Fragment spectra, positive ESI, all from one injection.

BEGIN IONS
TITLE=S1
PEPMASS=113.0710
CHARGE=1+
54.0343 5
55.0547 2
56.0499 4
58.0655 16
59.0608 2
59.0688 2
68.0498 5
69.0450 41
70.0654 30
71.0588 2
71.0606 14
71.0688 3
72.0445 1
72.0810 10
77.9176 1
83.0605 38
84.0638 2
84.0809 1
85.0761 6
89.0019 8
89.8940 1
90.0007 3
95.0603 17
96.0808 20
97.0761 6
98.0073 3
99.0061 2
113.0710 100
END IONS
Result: Ion formula C5H9N2O+; adduct and structure open. Observed at 7.0 min.
Fragment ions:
- 54.0343 C3H4N+ loss of C2H5NO
- 55.0547 C4H7+ loss of CH2N2O
- 56.0499 C3H6N+ loss of C2H3NO
- 58.0655 C3H8N+ loss of C2HNO
- 59.0608 C2H7N2+ loss of C3H2O
- 68.0498 C4H6N+ loss of CH3NO
- 69.0450 C3H5N2+ loss of C2H4O
- 70.0654 C4H8N+ loss of HNCO
- 71.0606 C3H7N2+ loss of C2H2O
- 83.0605 C4H7N2+ loss of CH2O
- 85.0761 C4H9N2+ loss of CO
- 95.0603 C5H7N2+ loss of H2O
- 113.0710 C5H9N2O+ (precursor)

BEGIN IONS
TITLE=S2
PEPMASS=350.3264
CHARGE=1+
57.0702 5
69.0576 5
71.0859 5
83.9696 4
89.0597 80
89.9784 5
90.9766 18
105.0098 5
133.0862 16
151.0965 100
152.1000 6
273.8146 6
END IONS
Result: Likely formula C19H40O4 ([M+NH4]+, ion C19H44NO4+). Observed at 7.0 min.
Ranked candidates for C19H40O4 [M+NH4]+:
- 2-[2-(2-tridecoxyethoxy)ethoxy]ethanol, CCCCCCCCCCCCCOCCOCCOCCO 0.50
- 2-[2-(2-tridecan-2-yloxyethoxy)ethoxy]ethanol, CCCCCCCCCCCC(C)OCCOCCOCCO 0.09
- none of these 0.41
Fragment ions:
- 57.0702 C4H9+
- 71.0859 C5H11+
- 151.0965 C6H15O4+ loss of C13H29N

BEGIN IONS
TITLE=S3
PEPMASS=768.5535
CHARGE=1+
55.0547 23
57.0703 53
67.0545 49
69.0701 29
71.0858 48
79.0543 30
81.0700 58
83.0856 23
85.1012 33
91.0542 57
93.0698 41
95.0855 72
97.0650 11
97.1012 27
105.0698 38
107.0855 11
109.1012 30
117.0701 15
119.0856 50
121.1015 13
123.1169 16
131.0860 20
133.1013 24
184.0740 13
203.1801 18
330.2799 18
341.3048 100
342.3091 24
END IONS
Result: Ion formula C43H79NO8P+; adduct and structure open. Observed at 6.9 min.
Fragment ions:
- 55.0547 C4H7+
- 57.0703 C4H9+
- 67.0545 C5H7+
- 69.0701 C5H9+
- 71.0858 C5H11+
- 79.0543 C6H7+
- 81.0700 C6H9+
- 83.0856 C6H11+
- 85.1012 C6H13+
- 91.0542 C7H7+
- 93.0698 C7H9+
- 95.0855 C7H11+
- 97.0650 C6H9O+
- 97.1012 C7H13+
- 105.0698 C8H9+
- 107.0855 C8H11+
- 109.1012 C8H13+
- 117.0701 C9H9+
- 119.0856 C9H11+
- 121.1015 C9H13+
- 123.1169 C9H15+
- 131.0860 C10H11+
- 133.1013 C10H13+
- 184.0740 C5H15NO4P+
- 203.1801 C15H23+
- 330.2799 C22H36NO+
- 341.3048 C21H41O3+

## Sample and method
Species: Mus sp.
MS platform: Q Exactive
Study: Mice GI lumen contents
Tags: Metabolomics, Mice, Mice GI contents
